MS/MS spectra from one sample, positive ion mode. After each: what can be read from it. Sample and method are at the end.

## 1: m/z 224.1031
m/z 175.050 9999 <C9H7N2O2+ (CH7NO lost)> / 207.077 3872 <C10H11N2O3+ (NH3 lost)> / 206.118 850 / 192.077 751 <C9H10N3O2+ (CH4O lost)> / 147.055 687 <C8H7N2O+ (C2H7NO2 lost)> / 209.091 527 / 206.081 515 / 104.049 297 / 178.086 247 / 149.071 244 / 178.123 228 / 206.154 208.
The ion is C10H14N3O3+. Confidence 1.00. tR 3.1 min.

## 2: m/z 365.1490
m/z 98.984 9999 <H4O4P+> / 183.078 9887 <C6H16O4P+> / 127.016 7939 <C2H8O4P+> / 155.047 7802 <C4H12O4P+> / 347.187 543 / 301.145 508 / 347.150 481 / 307.152 358 / 329.139 350 / 283.134 346 / 319.155 334 / 255.138 323 / 99.044 300 / 273.149 293.
The ion is C12H31O8P2+. Confidence 1.00. tR 5.5 min.

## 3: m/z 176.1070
m/z 176.107 9999 <precursor> / 131.086 3454 <C10H11+ (CH3NO lost)> / 159.081 1299 <C11H11O+ (NH3 lost)> / 158.096 254 <C11H12N+ (H2O lost)> / 91.054 243 <C7H7+ (C4H7NO lost)> / 134.060 218 <C8H8NO+ (C3H6 lost)> / 133.052 139 / 145.065 89.
The ion is C11H14NO+. Confidence 1.00. tR 6.5 min.

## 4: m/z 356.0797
m/z 93.010 9999 <C3H6ClO+> / 137.036 7724 <C5H10ClO2+> / 339.053 5600 <C11H22Cl3O5+ (NH3 lost)> / 321.170 2746 / 303.159 1669 / 321.133 1645 / 193.063 1482 <C8H14ClO3+> / 339.143 1418 / 339.181 1349 / 133.101 1322 <C10H13+> / 247.050 1266 <C8H17Cl2O4+> / 293.139 1139 / 275.164 1090 / 93.070 975 <C7H9+>.
C11H25Cl3NO5+; most likely C11H21Cl3O5 as [M+NH4]+. No structure assigned. Likely class: Glycerolipids. Confidence 0.96. tR 6.6 min.

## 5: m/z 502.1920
m/z 193.050 9999 <C10H9O4+> / 295.082 6235 <C14H15O7+> / 149.024 2634 <C8H5O3+> / 89.060 2136 <C4H9O2+> / 255.086 2071 <C12H15O6+> / 173.081 1933 <C8H13O4+> / 99.044 1662 <C5H7O2+> / 87.044 1546 <C4H7O2+> / 133.086 1434 <C6H13O3+> / 155.071 1105 <C8H11O3+> / 251.055 1001 <C12H11O6+> / 409.149 759 <C20H25O9+ (C2H7NO3 lost)> / 347.113 751 / 111.044 582 <C6H7O2+>.
C22H32NO12+; most likely C22H28O12 as [M+NH4]+. No structure assigned. Likely class: Carboxylic acids and derivatives. Confidence 0.99. tR 7.1 min.

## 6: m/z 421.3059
m/z 192.138 9999 <C12H18NO+> / 130.123 2932 <C7H16NO+> / 119.049 2717 <C8H7O+> / 230.175 612 <C12H24NO3+> / 174.113 313 / 156.102 280.
Tentative composition C24H41N2O4+. This ion alone may not settle the call. Confidence 0.57. tR 8.0 min.

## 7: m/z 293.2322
m/z 103.075 9999 <C5H11O2+> / 275.164 7248 / 159.138 6660 <C9H19O2+> / 99.081 5372 <C6H11O+> / 119.086 5106 <C9H11+> / 95.086 4915 <C7H11+> / 101.060 4412 <C5H9O2+> / 101.096 4399 <C6H13O+> / 115.112 4183 <C7H15O+> / 247.170 4027 / 107.086 3789 <C8H11+> / 81.070 3777 <C6H9+> / 133.101 3752 <C10H13+> / 145.101 3736 <C11H13+>.
C15H33O5+; most likely C15H32O5 as [M+H]+. No structure assigned. Confidence 0.91. tR 8.2 min.

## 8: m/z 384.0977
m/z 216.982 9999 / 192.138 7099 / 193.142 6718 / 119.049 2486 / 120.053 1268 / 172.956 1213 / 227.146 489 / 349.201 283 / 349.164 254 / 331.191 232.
No confident match or formula. tR 8.3 min.

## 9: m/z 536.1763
m/z 193.050 9999 <C10H9O4+> / 163.039 8197 <C9H7O3+> / 309.097 7118 <C15H17O7+> / 149.023 5761 <C8H5O3+> / 417.118 5737 <C21H21O9+> / 99.044 3540 <C5H7O2+> / 117.055 3017 <C5H9O3+> / 501.140 2583 <C25H25O11+ (H2O + NH3 lost)> / 443.134 1033 <C23H23O9+ (C2H7NO3 lost)> / 429.118 983 <C22H21O9+> / 403.101 880 / 207.065 873 <C11H11O4+> / 89.060 861 <C4H9O2+> / 355.081 550 <C19H15O7+>.
C25H30NO12+; most likely C25H26O12 as [M+NH4]+. No structure assigned. Likely class: Carboxylic acids and derivatives. Confidence 0.99. tR 8.7 min.

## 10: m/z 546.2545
m/z 207.065 9999 <C11H11O4+> / 423.165 9477 / 163.039 6244 <C9H7O3+> / 293.102 4314 <C15H17O6+> / 187.097 2600 <C9H15O4+> / 193.049 1595 <C10H9O4+> / 281.102 1551 <C14H17O6+> / 155.071 1422 <C8H11O3+> / 111.044 1212 <C6H7O2+> / 269.102 1172 <C13H17O6+> / 465.176 921 <C23H29O10+ (C2H11NO2 lost)> / 115.076 818 <C6H11O2+> / 107.086 646 <C8H11+> / 81.070 643 <C6H9+>.
C25H40NO12+; most likely C25H36O12 as [M+NH4]+. No structure assigned. Confidence 0.97. tR 9.6 min.

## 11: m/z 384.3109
m/z 153.127 9999 <C10H17O+> / 151.112 4322 <C10H15O+> / 214.180 4235 <C12H24NO2+> / 133.101 4027 <C10H13+> / 93.070 3913 <C7H9+> / 135.117 3033 <C10H15+> / 119.086 2859 <C9H11+> / 169.122 2399 <C10H17O2+> / 107.086 2171 <C8H11+> / 81.070 1970 <C6H9+> / 95.086 1508 <C7H11+> / 366.316 1103 / 161.133 1018 <C12H17+> / 109.101 869 <C8H13+>.
The ion is C22H42NO4+. Confidence 1.00. tR 10.1 min.

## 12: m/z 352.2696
m/z 117.055 9999 <C5H9O3+> / 89.060 9087 <C4H9O2+> / 195.123 7765 <C8H19O5+> / 133.086 4604 <C6H13O3+> / 335.279 2322 / 85.101 1728 <C6H13+> / 223.118 1447 <C9H19O6+> / 177.112 933 <C8H17O4+> / 307.210 850 / 151.097 781 <C6H15O4+> / 107.070 652 <C4H11O3+> / 201.185 551 <C12H25O2+> / 163.097 504 <C7H15O4+> / 87.044 479 <C4H7O2+>.
C17H38NO6+; most likely C17H34O6 as [M+NH4]+. No structure assigned. Confidence 0.97. tR 10.4 min.

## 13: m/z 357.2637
m/z 153.127 9999 <C10H17O+> / 135.117 3667 <C10H15+> / 107.086 2798 <C8H11+> / 93.070 2759 <C7H9+> / 81.070 2170 <C6H9+> / 109.101 2057 <C8H13+> / 173.117 2012 <C9H17O3+> / 155.107 1946 <C9H15O2+> / 187.133 1896 <C10H19O3+> / 95.086 950 <C7H11+> / 97.065 406 <C6H9O+> / 79.054 204 / 119.086 200.
C20H37O5+; most likely C20H36O5 as [M+H]+. No structure assigned. Confidence 0.86. tR 10.6 min.

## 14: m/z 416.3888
m/z 135.117 9999 <C10H15+> / 107.086 5693 <C8H11+> / 416.389 4323 <precursor> / 93.070 3493 <C7H9+> / 282.279 1883 <C18H36NO+> / 184.133 736 / 95.086 555 <C7H11+> / 265.252 533 <C18H33O+> / 185.137 514 / 247.242 508 <C18H31+> / 109.101 497 <C8H13+> / 97.101 489 <C7H13+> / 81.070 488 <C6H9+> / 83.086 453 <C6H11+>.
The ion is C28H50NO+. Confidence 1.00. tR 10.6 min.

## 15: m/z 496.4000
m/z 243.196 9999 <C14H27O3+> / 201.164 9208 <C15H21+> / 161.133 6308 <C12H17+> / 219.175 4711 <C15H23O+> / 145.101 3112 <C11H13+> / 159.117 2654 <C12H15+> / 93.070 2420 <C7H9+> / 119.086 1800 <C9H11+> / 81.070 1593 <C6H9+> / 271.190 1550 <C15H27O4+> / 89.060 1509 / 95.086 1490 <C7H11+> / 107.086 1484 <C8H11+> / 121.101 1355 <C9H13+>.
The ion is C29H54NO5+. Confidence 1.00. tR 11.7 min.

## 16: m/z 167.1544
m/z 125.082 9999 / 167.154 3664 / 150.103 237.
Unknown. tR 11.9 min.

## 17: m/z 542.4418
m/z 271.191 9999 <C15H27O4+> / 119.086 6845 <C9H11+> / 243.196 3798 <C14H27O3+> / 111.117 3217 <C8H15+> / 93.070 2839 <C7H9+> / 137.096 2610 <C9H13O+> / 121.101 1372 <C9H13+> / 91.054 1036 <C7H7+> / 81.070 969 <C6H9+> / 109.101 962 <C8H13+> / 99.044 906 <C5H7O2+> / 379.285 817 / 95.086 776 <C7H11+> / 265.217 591 <C17H29O2+>.
C31H60NO6+; most likely C31H56O6 as [M+NH4]+. No structure assigned. Confidence 0.99. tR 13.0 min.

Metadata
Source given for the study: environmental samples
Mass spectrometer: Q Exactive
Study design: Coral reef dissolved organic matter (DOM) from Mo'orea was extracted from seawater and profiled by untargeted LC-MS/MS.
Material: seawater DOM (PPL extract)
Method: Q Exactive LC-MS/MS, PPL extract
Setting: coral reef, Mo'orea
Study: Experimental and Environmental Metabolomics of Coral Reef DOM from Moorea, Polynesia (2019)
